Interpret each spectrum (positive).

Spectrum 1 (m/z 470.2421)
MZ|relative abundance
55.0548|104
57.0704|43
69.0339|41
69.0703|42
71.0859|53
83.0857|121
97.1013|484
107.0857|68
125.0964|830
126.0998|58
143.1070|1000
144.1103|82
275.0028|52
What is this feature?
Ion C20H40NO9S+, likely [M+NH4]+ of C20H36O9S; structure open. Class: Fatty Acyls. Eluted at 4.5 min.
Peak assignments: 143.1070: C8H15O2+ | 125.0964: C8H13O+ | 107.0857: C8H11+ | 97.1013: C7H13+ | 83.0857: C6H11+ | 71.0859: C5H11+ | 69.0703: C5H9+ | 69.0339: C4H5O+ | 57.0704: C4H9+ | 55.0548: C4H7+

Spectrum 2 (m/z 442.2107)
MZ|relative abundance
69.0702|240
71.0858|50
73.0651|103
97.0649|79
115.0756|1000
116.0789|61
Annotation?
Ion C18H36NO9S+, likely [M+NH4]+ of C18H32O9S; structure open. Eluted at 4.2 min.
Peak assignments: 115.0756: C6H11O2+ | 97.0649: C6H9O+ | 73.0651: C4H9O+ | 71.0858: C5H11+ | 69.0702: C5H9+

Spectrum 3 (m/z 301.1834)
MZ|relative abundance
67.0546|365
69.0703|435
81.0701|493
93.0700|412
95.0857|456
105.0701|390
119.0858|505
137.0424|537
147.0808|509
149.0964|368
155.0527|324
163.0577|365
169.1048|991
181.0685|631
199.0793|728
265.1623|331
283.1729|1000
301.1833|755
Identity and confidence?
The ion is best explained as C16H29O3S+. Eluted at 4.5 min.
Peak assignments: 301.1833: C16H29O3S+ precursor | 283.1729: C16H27O2S+ (H2O lost) | 265.1623: C16H25OS+ (2 H2O lost) | 199.0793: C10H15O2S+ (C6H14O lost) | 169.1048: C10H17S+ (C6H12O3 lost) | 163.0577: C10H11S+ (C6H18O3 lost) | 155.0527: C8H11OS+ (C8H18O2 lost) | 149.0964: C10H13O+ (C6H16O2S lost) | 147.0808: C10H11O+ (C6H18O2S lost) | 137.0424: C8H9S+ (C8H20O3 lost) | 119.0858: C9H11+ (C7H18O3S lost) | 105.0701: C8H9+ (C8H20O3S lost) | 95.0857: C7H11+ | 93.0700: C7H9+ | 81.0701: C6H9+ | 69.0703: C5H9+ | 67.0546: C5H7+

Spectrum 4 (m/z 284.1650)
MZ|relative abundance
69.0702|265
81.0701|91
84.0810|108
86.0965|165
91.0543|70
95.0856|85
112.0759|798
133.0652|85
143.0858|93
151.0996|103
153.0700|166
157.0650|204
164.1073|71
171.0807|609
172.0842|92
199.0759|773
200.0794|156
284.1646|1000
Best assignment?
Ion C18H22NO2+, likely [M+H]+ of C18H21NO2; structure open. Eluted at 4.4 min.
Candidates for C18H21NO2 [M+H]+, with the chance of each: 0.14 O=C(C=CC=CC=Cc1ccc(O)cc1)N1CCCCC1 (in silico) | 0.86 other
Peak assignments: 284.1646: C18H22NO2+ precursor | 199.0759: C13H11O2+ (C5H11N lost) | 171.0807: C12H11O+ (C6H11NO lost) | 164.1073: C10H14NO+ (C8H8O lost) | 157.0650: C11H9O+ (C7H13NO lost) | 153.0700: C12H9+ (C6H13NO2 lost) | 151.0996: C9H13NO+• | 143.0858: C11H11+ (C7H11NO2 lost) | 133.0652: C9H9O+ (C9H13NO lost) | 112.0759: C6H10NO+ (C12H12O lost) | 95.0856: C7H11+ (C11H11NO2 lost) | 91.0543: C7H7+ (C11H15NO2 lost) | 86.0965: C5H12N+ (C13H10O2 lost) | 84.0810: C5H10N+ | 81.0701: C6H9+ | 69.0702: C5H9+

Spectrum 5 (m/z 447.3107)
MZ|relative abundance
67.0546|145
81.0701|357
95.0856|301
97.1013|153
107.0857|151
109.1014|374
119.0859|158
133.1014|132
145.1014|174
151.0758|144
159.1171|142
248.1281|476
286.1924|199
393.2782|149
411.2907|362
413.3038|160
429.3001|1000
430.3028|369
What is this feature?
The ion is C27H43O5+. Eluted at 4.5 min.
Candidates for C27H44O6 [M+H-H2O]+, with the chance of each: 0.14 Ecdysone, CC(C(O)CCC(C)(C)O)C1CCC2(O)C3=CC(=O)C4CC(O)C(O)CC4(C)C3CCC12C | 0.86 other
Peak assignments: 429.3001: C27H41O4+ (H2O lost) | 411.2907: C27H39O3+ (2 H2O lost) | 393.2782: C27H37O2+ (3 H2O lost) | 286.1924: C19H26O2+• | 159.1171: C12H15+ | 151.0758: C9H11O2+ | 145.1014: C11H13+ | 133.1014: C10H13+ | 119.0859: C9H11+ | 109.1014: C8H13+ | 107.0857: C8H11+ | 97.1013: C7H13+ | 95.0856: C7H11+ | 81.0701: C6H9+ | 67.0546: C5H7+

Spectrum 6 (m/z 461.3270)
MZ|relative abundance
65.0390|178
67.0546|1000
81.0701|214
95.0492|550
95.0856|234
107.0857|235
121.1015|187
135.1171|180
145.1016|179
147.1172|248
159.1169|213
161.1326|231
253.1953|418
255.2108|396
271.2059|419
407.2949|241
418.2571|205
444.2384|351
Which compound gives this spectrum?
Ion C28H45O5+, likely [M+H]+ of C28H44O5; structure open. Class: Steroids and steroid derivatives. Eluted at 4.3 min.
Peak assignments: 407.2949: C28H39O2+ (3 H2O lost) | 271.2059: C19H27O+ (C9H18O4 lost) | 255.2108: C19H27+ | 253.1953: C19H25+ | 161.1326: C12H17+ | 159.1169: C12H15+ | 147.1172: C11H15+ | 145.1016: C11H13+ | 135.1171: C10H15+ | 121.1015: C9H13+ | 107.0857: C8H11+ | 95.0856: C7H11+ | 95.0492: C6H7O+ | 81.0701: C6H9+ | 67.0546: C5H7+ | 65.0390: C5H5+

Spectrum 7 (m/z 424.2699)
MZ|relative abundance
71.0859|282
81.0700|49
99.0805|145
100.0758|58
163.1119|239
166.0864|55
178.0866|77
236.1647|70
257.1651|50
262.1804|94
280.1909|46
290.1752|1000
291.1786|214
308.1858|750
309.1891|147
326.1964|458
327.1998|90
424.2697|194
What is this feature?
Ion formula probably C23H38NO6+. Eluted at 4.4 min.
Peak assignments: 424.2697: C23H38NO6+ precursor | 326.1964: C17H28NO5+ (C6H10O lost) | 308.1858: C17H26NO4+ (C6H12O2 lost) | 290.1752: C17H24NO3+ (C6H14O3 lost) | 280.1909: C16H26NO3+ (C7H12O3 lost) | 262.1804: C16H24NO2+ (C7H14O4 lost) | 236.1647: C14H22NO2+ (C9H16O4 lost) | 178.0866: C10H12NO2+ | 166.0864: C9H12NO2+ | 163.1119: C11H15O+ | 100.0758: C5H10NO+ | 99.0805: C6H11O+ | 81.0700: C6H9+ | 71.0859: C5H11+

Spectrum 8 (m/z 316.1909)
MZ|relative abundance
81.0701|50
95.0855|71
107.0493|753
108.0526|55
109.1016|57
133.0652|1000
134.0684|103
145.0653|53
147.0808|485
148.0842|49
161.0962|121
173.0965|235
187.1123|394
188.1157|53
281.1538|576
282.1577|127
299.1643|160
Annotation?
Ion C19H26NO3+, likely [M+NH4]+ of C19H22O3; structure open. Eluted at 4.4 min.
Candidates for C19H22O3 [M+NH4]+, with the chance of each: 0.26 1,7-bis(3-hydroxyphenyl)heptan-3-one, O=C(CCCCc1cccc(O)c1)CCc1cccc(O)c1 | 0.04 1,7-bis(3-hydroxyphenyl)heptan-4-one, O=C(CCCc1cccc(O)c1)CCCc1cccc(O)c1 | 0.70 other
Peak assignments: 299.1643: C19H23O3+ (NH3 lost) | 281.1538: C19H21O2+ (H2O + NH3 lost) | 187.1123: C13H15O+ (C6H11NO2 lost) | 173.0965: C12H13O+ (C7H13NO2 lost) | 161.0962: C11H13O+ (C8H13NO2 lost) | 147.0808: C10H11O+ (C9H15NO2 lost) | 145.0653: C10H9O+ (C9H17NO2 lost) | 133.0652: C9H9O+ (C10H17NO2 lost) | 109.1016: C8H13+ | 107.0493: C7H7O+ | 95.0855: C7H11+ | 81.0701: C6H9+

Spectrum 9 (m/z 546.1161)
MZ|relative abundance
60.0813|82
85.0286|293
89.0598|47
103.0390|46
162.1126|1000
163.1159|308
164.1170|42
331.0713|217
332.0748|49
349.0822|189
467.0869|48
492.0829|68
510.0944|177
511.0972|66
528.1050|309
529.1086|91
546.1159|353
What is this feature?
Unknown. Eluted at 4.3 min.

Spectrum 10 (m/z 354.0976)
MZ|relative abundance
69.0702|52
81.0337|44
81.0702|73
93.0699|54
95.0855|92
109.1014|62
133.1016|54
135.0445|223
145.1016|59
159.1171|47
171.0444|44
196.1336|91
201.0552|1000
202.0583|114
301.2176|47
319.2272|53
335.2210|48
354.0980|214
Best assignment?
Ion formula probably C19H16NO6+. Eluted at 4.3 min.
Peak assignments: 354.0980: C19H16NO6+ precursor | 201.0552: C12H9O3+ (C7H7NO3 lost) | 171.0444: C11H7O2+ (C8H9NO4 lost) | 135.0445: C8H7O2+ | 93.0699: C7H9+ | 81.0702: C6H9+ | 81.0337: C5H5O+ | 69.0702: C5H9+

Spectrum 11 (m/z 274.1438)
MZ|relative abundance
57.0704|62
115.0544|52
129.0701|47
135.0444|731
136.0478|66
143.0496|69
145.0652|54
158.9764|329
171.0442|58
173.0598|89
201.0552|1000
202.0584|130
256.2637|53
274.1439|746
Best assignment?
The ion is C16H20NO3+. Class: Benzodioxoles. Eluted at 4.5 min.
Peak assignments: 274.1439: C16H20NO3+ precursor | 201.0552: C12H9O3+ (C4H11N lost) | 173.0598: C11H9O2+ (C5H11NO lost) | 171.0442: C11H7O2+ (C5H13NO lost) | 145.0652: C10H9O+ (C6H11NO2 lost) | 143.0496: C10H7O+ (C6H13NO2 lost) | 135.0444: C8H7O2+ (C8H13NO lost) | 129.0701: C10H9+ (C6H11NO3 lost) | 115.0544: C9H7+ (C7H13NO3 lost) | 57.0704: C4H9+

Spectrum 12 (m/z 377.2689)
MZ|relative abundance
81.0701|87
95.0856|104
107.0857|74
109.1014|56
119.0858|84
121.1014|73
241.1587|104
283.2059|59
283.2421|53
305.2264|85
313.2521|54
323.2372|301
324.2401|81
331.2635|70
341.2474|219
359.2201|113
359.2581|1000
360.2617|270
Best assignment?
The ion is C23H37O4+. Eluted at 4.4 min.
Peak assignments: 359.2581: C23H35O3+ (H2O lost) | 341.2474: C23H33O2+ (2 H2O lost) | 331.2635: C22H35O2+ (CH2O2 lost) | 323.2372: C23H31O+ (3 H2O lost) | 313.2521: C22H33O+ (CH2O2 + H2O lost) | 305.2264: C23H29+ (H8O4 lost) | 283.2421: C21H31+ (C2H6O4 lost) | 283.2059: C20H27O+ (C3H10O3 lost) | 121.1014: C9H13+ | 119.0858: C9H11+ | 109.1014: C8H13+ | 107.0857: C8H11+ | 95.0856: C7H11+ | 81.0701: C6H9+

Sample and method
Organism: Homo sapiens
Acquired on: Q Exactive
Preparation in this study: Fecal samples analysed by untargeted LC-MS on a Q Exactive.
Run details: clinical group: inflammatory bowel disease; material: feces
Dataset: IBD Stool Samples Metabolomics
Tags: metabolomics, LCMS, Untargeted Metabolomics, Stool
